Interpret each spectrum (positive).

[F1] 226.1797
81.070 6 C6H9+ (loss of C7H15NO2)
95.085 5 C7H11+ (loss of C6H13NO2)
121.101 5 C9H13+ (loss of C4H11NO2)
163.148 24 C12H19+ (loss of CH5NO2)
173.132 6 C13H17+ (loss of 2 H2O + NH3)
180.174 39 C12H22N+ (loss of CH2O2)
181.158 12 C12H21O+ (loss of CH3NO)
198.185 15 C12H24NO+ (loss of CO)
208.169 7 C13H22NO+ (loss of H2O)
226.180 100 C13H24NO2+ (precursor)
Interpretation: Ion formula C13H24NO2+; adduct and structure open. Eluted at 6.4 min.

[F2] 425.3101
57.033 7 C3H5O+
59.049 100 C3H7O+
60.052 4
99.080 5
115.075 6 C6H11O2+
117.091 100 C6H13O2+
118.094 6
135.101 4
175.133 16 C9H19O3+
233.179 3
Interpretation: PPG (7), C21H44O8, [M+H]+, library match (level 2). SMILES CC(O)COC(C)COC(C)COC(C)COC(C)COC(C)COC(C)CO. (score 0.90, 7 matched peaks). Eluted at 6.5 min.

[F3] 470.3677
57.033 5 C3H5O+
59.049 56 C3H7O+
99.080 4
115.075 7 C6H11O2+
117.091 100 C6H13O2+
118.094 5
175.132 30 C9H19O3+
233.179 7
251.190 5
345.192 3
Interpretation: Likely formula C23H48O8 ([M+NH4]+, ion C23H52NO8+). Class: Organooxygen compounds. Eluted at 6.5 min.
Chance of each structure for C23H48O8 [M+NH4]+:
  CCOCC(C)OCC(C)OCC(C)OCC(C)OCC(C)OCC(C)OCC(C)O 0.19
  CCOC(C)COC(C)COC(C)COC(C)COC(C)COC(C)COC(C)CO 0.18
  none of these 0.63

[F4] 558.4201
57.033 6 C3H5O+
59.049 79 C3H7O+
99.080 7 C6H11O+
101.096 5 C6H13O+
115.075 13 C6H11O2+
117.091 100 C6H13O2+
135.101 4
175.133 28 C9H19O3+
233.179 7
478.255 3
Interpretation: Best structure, with high confidence: PPG (9), CC(O)COC(C)COC(C)COC(C)COC(C)COC(C)COC(C)COC(C)COC(C)CO (C27H56O10, [M+NH4]+). Class: Organooxygen compounds. Eluted at 7.7 min.
Chance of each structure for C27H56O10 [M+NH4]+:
  PPG (9), CC(O)COC(C)COC(C)COC(C)COC(C)COC(C)COC(C)COC(C)COC(C)CO 0.95
  none of these 0.05

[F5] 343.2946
95.085 1
121.101 1
174.071 1
240.231 100 C15H30NO+ (loss of C4H9NO2)
283.167 2
283.205 2
325.179 2
325.216 4
325.251 3
343.299 7
Interpretation: Ion formula C19H39N2O3+; adduct and structure open. Eluted at 7.9 min.

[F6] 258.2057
163.148 16 C12H19+ (loss of C2H9NO3)
173.132 6 C13H17+ (loss of CH11NO3)
180.174 11 C12H22N+ (loss of C2H6O3)
181.158 12 C12H21O+ (loss of C2H7NO2)
198.185 7 C12H24NO+ (loss of C2H4O2)
208.169 4 C13H22NO+ (loss of CH6O2)
209.153 2
226.180 100 C13H24NO2+ (loss of CH4O)
227.164 3
240.268 8
Interpretation: Likely formula C14H27NO3 ([M+H]+, ion C14H28NO3+). Eluted at 7.9 min.
Chance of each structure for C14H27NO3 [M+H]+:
  COC(=O)CCCCCCCCCCCC(N)=O (in silico) 0.09
  14-amino-14-oxotetradecanoic acid, NC(=O)CCCCCCCCCCCCC(=O)O (in silico) 0.03
  none of these 0.88

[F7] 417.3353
69.070 2 C5H9+
115.075 3 C6H11O2+
147.117 3 C11H15+
161.132 2 C12H17+
255.210 32 C19H27+ (loss of C8H18O3)
256.214 6
273.221 100 C19H29O+ (loss of C8H16O2)
274.224 16
285.257 2 C21H33+ (loss of C6H12O3)
417.335 10 C27H45O3+ (precursor)
Interpretation: Putatively Tigogenin (C27H44O3, [M+H]+): CC1CCC2(OC1)OC1CC3C4CCC5CC(O)CCC5(C)C4CCC3(C)C1C2C. Eluted at 8.6 min.

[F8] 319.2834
57.070 12 C4H9+
71.085 20 C5H11+
85.101 18 C6H13+
89.059 100
90.063 3
97.101 2 C7H13+
107.070 12 C4H11O3+
130.086 2
133.086 23
151.096 36 C6H15O4+ (loss of C12H24)
Interpretation: [M+H]+ of Triethylene Glycol Monododecyl Ether (C18H38O4); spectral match. CCCCCCCCCCCCOCCOCCOCCO Chain isomers are possible. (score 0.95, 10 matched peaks). Eluted at 8.8 min.

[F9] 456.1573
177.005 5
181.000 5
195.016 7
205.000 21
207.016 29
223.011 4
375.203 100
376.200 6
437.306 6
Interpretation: Not annotated. Eluted at 8.8 min.

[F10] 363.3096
57.070 12 C4H9+
71.085 19 C5H11+
85.101 17 C6H13+
89.059 100
90.063 6
107.070 13 C4H11O3+
133.086 52
151.096 10 C6H15O4+
177.112 7
195.122 18 C8H19O5+ (loss of C12H24)
Interpretation: Putatively 3,6,9,12-Tetraoxatetracosan-1-ol (C20H42O5, [M+H]+): OCCOCCOCCOCCOCCCCCCCCCCCC The spectrum does not place double bonds or branches. Eluted at 8.9 min.

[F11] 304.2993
91.054 7 C7H7+
212.237 12 C14H30N+ (loss of C7H8)
213.241 2
304.299 100 C21H38N+ (precursor)
Interpretation: [M]+ of C21H38N: Benzododecinium, CCCCCCCCCCCC[N+](C)(C)Cc1ccccc1, or an isomer much like it. Class: Benzene and substituted derivatives. Eluted at 9.1 min.
Chance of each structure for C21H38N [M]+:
  Benzododecinium, CCCCCCCCCCCC[N+](C)(C)Cc1ccccc1 0.96
  none of these 0.04

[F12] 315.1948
147.080 2 C10H11O+ (loss of C10H16O2)
187.112 92 C13H15O+ (loss of C7H12O2)
188.115 7
199.112 4 C14H15O+ (loss of C6H12O2)
213.127 2 C15H17O+ (loss of C5H10O2)
227.143 5 C16H19O+ (loss of C4H8O2)
269.190 13 C19H25O+ (loss of CH2O2)
270.193 2
273.148 2 C17H21O3+ (loss of C3H6)
315.195 100 C20H27O3+ (precursor)
Interpretation: C20H26O3, seen as [M+H]+. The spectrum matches 1,4a-dimethyl-9-oxo-7-propan-2-yl-3,4,10,10a-tetrahydro-2H-phenanthrene-1-carboxylic acid, CC(C)c1ccc2c(c1)C(=O)CC1C(C)(C(=O)O)CCCC21C (MSI level 2). Belongs to Lipids and lipid-like molecules > Prenol lipids. Eluted at 9.1 min.

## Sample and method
Source given for the study: environmental samples
Instrument: LTQ Orbitrap Elite
Material: aerosol
Latitude and longitude as deposited: 32.58 N, 117.13 W
Method: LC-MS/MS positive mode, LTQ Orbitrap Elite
Setting: coastal air
Site: Imperial Beach
Data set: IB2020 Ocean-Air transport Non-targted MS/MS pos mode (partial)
